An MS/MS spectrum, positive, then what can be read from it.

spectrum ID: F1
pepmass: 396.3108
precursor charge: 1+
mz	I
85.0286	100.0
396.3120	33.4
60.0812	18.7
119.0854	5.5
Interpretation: Composition C23H42NO4+; not identified further. Retention 342 s.
Annotated peaks: 60.0812 C3H10N+; 85.0286 C4H5O2+; 119.0854 C9H11+; 396.3120 C23H42NO4+ precursor

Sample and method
Species: Mus musculus
Acquired on: Q Exactive
Extract: methanol-water (1:1)
Method: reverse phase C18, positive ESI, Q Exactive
Project: ABX 3D Mouse Plates 1-16
